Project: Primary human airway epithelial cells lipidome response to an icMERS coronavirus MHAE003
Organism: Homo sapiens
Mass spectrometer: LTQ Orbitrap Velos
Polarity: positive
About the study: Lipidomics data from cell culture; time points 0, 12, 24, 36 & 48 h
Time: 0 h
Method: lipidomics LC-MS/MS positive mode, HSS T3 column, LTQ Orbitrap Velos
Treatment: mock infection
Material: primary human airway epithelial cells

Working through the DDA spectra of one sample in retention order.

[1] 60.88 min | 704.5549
392.2915 15 C20H43NO4P+
341.3040 11 C21H41O3+
313.2729 100 C19H37O3+
294.3147 8 C20H40N+
257.2468 5 C16H33O2+
184.0730 8 C5H15NO4P+
Lipid PE O-34:1 (C39H78NO7P, [M+H]+), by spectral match. (ether phosphatidylethanolamine)

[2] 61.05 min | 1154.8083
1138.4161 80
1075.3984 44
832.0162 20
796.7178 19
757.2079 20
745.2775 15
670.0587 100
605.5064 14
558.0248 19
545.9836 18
Unassigned.

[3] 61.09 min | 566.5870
566.5860 94 C37H76NO2+ (precursor)
268.2712 17
267.2677 100 C18H35O+
Ion formula C37H76NO2+; adduct and structure open. Estimated probability 0.96.

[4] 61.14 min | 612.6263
612.6273 100 C39H82NO3+ (precursor)
594.6190 25 C39H80NO2+ (loss of H2O)
566.5853 15 C37H76NO2+ (loss of C2H6O)
510.5230 15 C33H68NO2+
496.5074 20 C32H66NO2+
454.4607 37 C29H60NO2+
426.4295 20 C27H56NO2+
412.4139 23 C26H54NO2+
384.3830 14 C24H50NO2+
352.3926 16 C24H50N+
Formula only (level 4): C39H81NO3, [M+H]+.

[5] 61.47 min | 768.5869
392.2918 17
391.3201 100 C25H43O3+
378.2762 17
377.3043 97 C24H41O3+
294.3147 8 C20H40N+
280.2993 8 C19H38N+
184.0730 13 C5H15NO4P+
121.1010 7 C9H13+
109.1010 9 C8H13+
95.0855 14 C7H11+
Ion formula C44H83NO7P+; adduct and structure open. Estimated probability 0.98.

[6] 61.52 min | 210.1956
210.1955 19 C12H24N3+ (precursor)
193.1693 10 C12H21N2+ (loss of NH3)
153.1381 100 C9H17N2+ (loss of C3H7N)
150.0913 4
138.1273 48 C9H16N+ (loss of C3H8N2)
113.1070 14 C6H13N2+ (loss of C6H11N)
98.0962 18 C6H12N+
Ion C12H24N3+, likely [M+H]+ of C12H23N3; structure open. Estimated probability 0.85.

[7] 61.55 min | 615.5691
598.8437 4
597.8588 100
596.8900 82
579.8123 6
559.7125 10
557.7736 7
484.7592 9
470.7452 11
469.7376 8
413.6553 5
Unassigned.

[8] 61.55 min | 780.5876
737.5360 12 C42H76NO7P+•
736.5317 15
417.3352 11 C27H45O3+
391.3198 100 C25H43O3+
390.2758 18
389.3039 27 C25H41O3+
363.2892 13 C23H39O3+
164.0079 33
120.9658 22
95.0854 14 C7H11+
Ion formula C45H83NO7P+; adduct and structure open. Class: Glycerophospholipids. Estimated probability 1.00.

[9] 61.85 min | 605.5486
605.5485 99 C39H73O4+ (precursor)
264.2679 29
137.1320 34 C10H17+
135.1164 25 C10H15+
123.1166 63 C9H15+
121.1008 33 C9H13+
111.1166 72 C8H15+
109.1009 100 C8H13+
97.1010 88 C7H13+
95.0854 97 C7H11+
Ion C39H73O4+, likely [M+H-H2O]+ of C39H74O5; structure open. Class: Glycerolipids. Estimated probability 0.93.

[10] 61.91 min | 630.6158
630.6157 6 C42H80NO2+ (precursor)
612.6060 4 C42H78NO+ (loss of H2O)
282.2785 21 C18H36NO+
264.2679 100 C18H34N+
252.2679 12 C17H34N+
Head-group and chain ions give ceramide: Cer 18:1;O2/24:1, C42H81NO3, [M+H-H2O]+.

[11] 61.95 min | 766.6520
588.6069 5 C40H78NO+
282.2786 11 C18H36NO+
264.2681 100 C18H34N+
252.2681 12 C17H34N+
Ion C46H88NO7+, likely [M+H-H2O]+ of C46H89NO8; structure open. Estimated probability 0.99.

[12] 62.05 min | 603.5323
603.5327 100 C39H71O4+ (precursor)
265.2521 33 C18H33O+
149.1322 14 C11H17+
135.1165 25 C10H15+
123.1166 16 C9H15+
121.1009 24 C9H13+
111.1167 14 C8H15+
109.1010 36 C8H13+
97.1011 28 C7H13+
95.0854 48 C7H11+
Ion C39H71O4+, likely [M+H-H2O]+ of C39H72O5; structure open. Estimated probability 0.96.

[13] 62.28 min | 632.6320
632.6320 5 C42H82NO2+ (precursor)
282.2785 22 C18H36NO+
264.2679 100 C18H34N+
252.2679 13 C17H34N+
Fragments are those of a ceramide. Mass fits Cer 18:1;O2/24:0, C42H83NO3, as [M+H-H2O]+.

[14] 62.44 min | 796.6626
618.6170 7 C41H80NO2+
616.6015 13 C41H78NO2+
282.2786 10 C18H36NO+
264.2681 100 C18H34N+
252.2680 20 C17H34N+
184.0730 17
hexosylceramide; HexCer 18:1;O2/23:1; C47H89NO8; [M+H]+. Double-bond positions are not determined.

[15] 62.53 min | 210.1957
210.1953 23 C12H24N3+ (precursor)
193.1693 9 C12H21N2+ (loss of NH3)
153.1381 100 C9H17N2+ (loss of C3H7N)
150.0907 4
149.1195 4
148.1118 6
138.1272 46 C9H16N+ (loss of C3H8N2)
113.1070 13 C6H13N2+ (loss of C6H11N)
98.0962 20 C6H12N+
96.0807 4 C6H10N+
Ion C12H24N3+, likely [M+H]+ of C12H23N3; structure open. Estimated probability 0.85.

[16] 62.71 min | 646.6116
628.5912 32
342.3072 33
288.2406 40
287.2356 42 C20H31O+
282.2794 24 C18H36NO+
269.2257 25 C20H29+
264.2679 100 C18H34N+
123.1170 36 C9H15+
109.1006 40 C8H13+
95.0854 28 C7H11+
Level 3: Cer 18:1;O2/24:2 | C42H79NO3 | [M+H]+. Double-bond positions are not determined.

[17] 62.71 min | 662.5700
644.6306 25
606.5020 21
341.3033 100 C21H41O3+
292.2966 20
264.2674 51 C18H34N+
252.2644 17
111.1166 17 C8H15+
109.1010 22 C8H13+
97.1010 18 C7H13+
95.0853 32 C7H11+
Ion formula C41H76NO5+; adduct and structure open. Class: Glycerolipids. Estimated probability 0.97.

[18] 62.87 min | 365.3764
365.3765 100 C25H49O+ (precursor)
347.3663 11 C25H47+ (loss of H2O)
295.2986 5 C20H39O+ (loss of C5H10)
267.2870 6
137.1320 8 C10H17+
123.1165 18 C9H15+
111.1166 12 C8H15+
109.1010 35 C8H13+
97.1010 20 C7H13+
95.0854 46 C7H11+
Ion formula C25H49O+; adduct and structure open. Estimated probability 0.94.

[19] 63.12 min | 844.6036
186.0771 15
185.0764 23
184.0728 100 C5H15NO4P+
Ion C46H87NO10P+, likely [M+H]+ of C46H86NO10P; structure open. Class: Glycerophospholipids. Estimated probability 0.95.

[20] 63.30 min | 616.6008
282.2786 21 C18H36NO+
264.2681 100 C18H34N+
252.2680 14 C17H34N+
250.2523 6 C17H32N+
ceramide; Cer 18:1;O2/23:1; C41H79NO3; [M+H-H2O]+. Double-bond positions are not determined.

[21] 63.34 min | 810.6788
632.6322 9 C42H82NO2+
630.6165 15 C42H80NO2+
292.2992 21 C20H38N+
282.2784 9 C18H36NO+
280.2990 4 C19H38N+
264.2679 100 C18H34N+
252.2679 20 C17H34N+
184.0728 6
[M+H]+ of HexCer 18:1;O2/24:1, C48H91NO8 (rule-based lipid annotation). Double-bond positions are not determined.

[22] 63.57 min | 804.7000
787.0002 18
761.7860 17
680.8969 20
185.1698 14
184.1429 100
Not annotated.

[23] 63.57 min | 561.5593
183.1374 20 C11H19O2+
165.1633 29 C12H21+
151.1476 35 C11H19+
137.1321 61 C10H17+
123.1165 82 C9H15+
113.0594 21 C6H9O2+
111.1166 38 C8H15+
109.1009 100 C8H13+
97.1010 51 C7H13+
95.0854 64 C7H11+
Best ion formula, uncertain: C38H73O2+. Estimated probability 0.78.

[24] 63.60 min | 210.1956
210.1953 21 C12H24N3+ (precursor)
193.1689 10 C12H21N2+ (loss of NH3)
153.1381 100 C9H17N2+ (loss of C3H7N)
150.1264 4 C10H16N+ (loss of C2H8N2)
148.1112 5
138.1272 49 C9H16N+ (loss of C3H8N2)
113.1069 10 C6H13N2+ (loss of C6H11N)
98.0962 23 C6H12N+
96.0804 4 C6H10N+
Ion C12H24N3+, likely [M+H]+ of C12H23N3; structure open. Estimated probability 0.85.

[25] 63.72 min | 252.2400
195.1850 18 C12H23N2+ (loss of C3H7N)
180.1742 10 C12H22N+ (loss of C3H8N2)
153.1382 46 C9H17N2+ (loss of C6H13N)
140.1431 100 C9H18N+
138.1274 6 C9H16N+
98.0963 5 C6H12N+
Ion C15H30N3+, likely [M+H]+ of C15H29N3; structure open. Estimated probability 0.98.

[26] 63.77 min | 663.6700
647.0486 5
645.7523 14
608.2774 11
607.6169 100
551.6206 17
Unassigned.

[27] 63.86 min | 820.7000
642.6537 6 C44H84NO+
310.3100 5 C20H40NO+
292.2994 44 C20H38N+
282.2787 11 C18H36NO+
280.2992 5 C19H38N+
264.2681 100 C18H34N+
252.2681 12 C17H34N+
Ion C50H94NO7+, likely [M+H-H2O]+ of C50H95NO8; structure open. Estimated probability 0.97.

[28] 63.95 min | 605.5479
605.5514 100 C39H73O4+ (precursor)
265.2520 16 C18H33O+
137.1322 9 C10H17+
135.1165 12 C10H15+
123.1166 18 C9H15+
121.1009 12 C9H13+
111.1167 15 C8H15+
109.1010 32 C8H13+
97.1011 29 C7H13+
95.0854 46 C7H11+
Ion C39H73O4+, likely [M+H-H2O]+ of C39H74O5; structure open. Class: Glycerolipids. Estimated probability 0.94.

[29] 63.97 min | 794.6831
616.6375 5 C42H82NO+
292.2993 10 C20H38N+
282.2786 11 C18H36NO+
264.2680 100 C18H34N+
252.2680 11 C17H34N+
Ion C48H92NO7+, likely [M+H-H2O]+ of C48H93NO8; structure open. Class: Sphingolipids. Estimated probability 0.98.

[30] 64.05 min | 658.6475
640.6384 5 C44H82NO+ (loss of H2O)
292.2995 5 C20H38N+
282.2785 20 C18H36NO+
264.2681 100 C18H34N+
252.2679 11 C17H34N+
Cer 18:1;O2/26:1, C44H85NO3, [M+H-H2O]+; ceramide by its class-specific fragments.

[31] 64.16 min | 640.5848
622.6489 14
606.6532 8
468.4758 10 C30H62NO2+
454.4604 100 C29H60NO2+
408.4549 54 C28H58N+
398.3979 39 C25H52NO2+
352.3923 31 C24H50N+
296.3299 5 C20H42N+
Ion formula C39H78NO5+; adduct and structure open. Estimated probability 0.99.

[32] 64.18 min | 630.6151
292.2995 5 C20H38N+
283.2818 15
282.2786 23 C18H36NO+
265.2715 69
264.2682 100 C18H34N+
253.2713 8
252.2681 14 C17H34N+
109.1010 6 C8H13+
97.1011 5 C7H13+
95.0854 9 C7H11+
Cer 18:1;O2/24:1, C42H81NO3, [M+H-H2O]+; ceramide by its class-specific fragments.

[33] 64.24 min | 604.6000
292.2991 7 C20H38N+
282.2784 19 C18H36NO+
264.2678 100 C18H34N+
252.2677 11 C17H34N+
Level 3: Cer 18:1;O2/22:0 | C40H79NO3 | [M+H-H2O]+. Double-bond positions are not determined.

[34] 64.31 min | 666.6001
648.6081 30
631.5591 21
610.4730 23
557.4063 20
365.3046 48 C23H41O3+
352.3951 21 C24H50N+
341.3030 52 C21H41O3+
311.2939 100 C20H39O2+
282.2785 39 C18H36NO+
264.2676 26 C18H34N+
Ion formula C41H80NO5+; adduct and structure open. Estimated probability 0.99.

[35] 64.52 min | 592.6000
592.5972 100 C39H78NO2+ (precursor)
574.5933 7 C39H76NO+ (loss of H2O)
564.6055 36 C38H78NO+ (loss of CO)
295.2993 5 C20H39O+
293.2826 4 C20H37O+
265.2516 10 C18H33O+
123.1163 3 C9H15+
109.1007 4 C8H13+
97.1010 4 C7H13+
95.0854 4 C7H11+
Ion formula C39H78NO2+; adduct and structure open. Estimated probability 0.98.

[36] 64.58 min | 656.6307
292.2992 18 C20H38N+
290.2834 7 C20H36N+
282.2785 18 C18H36NO+
264.2679 100 C18H34N+
252.2679 13 C17H34N+
Level 3: Cer 18:1;O2/26:2 | C44H83NO3 | [M+H-H2O]+.

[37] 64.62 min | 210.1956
210.1955 21 C12H24N3+ (precursor)
193.1693 9 C12H21N2+ (loss of NH3)
153.1383 100 C9H17N2+ (loss of C3H7N)
150.0914 4
138.1275 49 C9H16N+ (loss of C3H8N2)
113.1072 14 C6H13N2+ (loss of C6H11N)
98.0963 21 C6H12N+
96.0805 5 C6H10N+
Ion C12H24N3+, likely [M+H]+ of C12H23N3; structure open. Estimated probability 0.85.

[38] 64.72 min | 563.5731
563.5719 62 C38H75O2+ (precursor)
308.3304 26
149.1320 34 C11H17+
137.1320 26 C10H17+
123.1165 63 C9H15+
121.1009 28 C9H13+
111.1165 32 C8H15+
109.1009 100 C8H13+
97.1009 57 C7H13+
95.0853 59 C7H11+
Ion C38H75O2+, likely [M+H]+ of C38H74O2; structure open. Estimated probability 0.92.
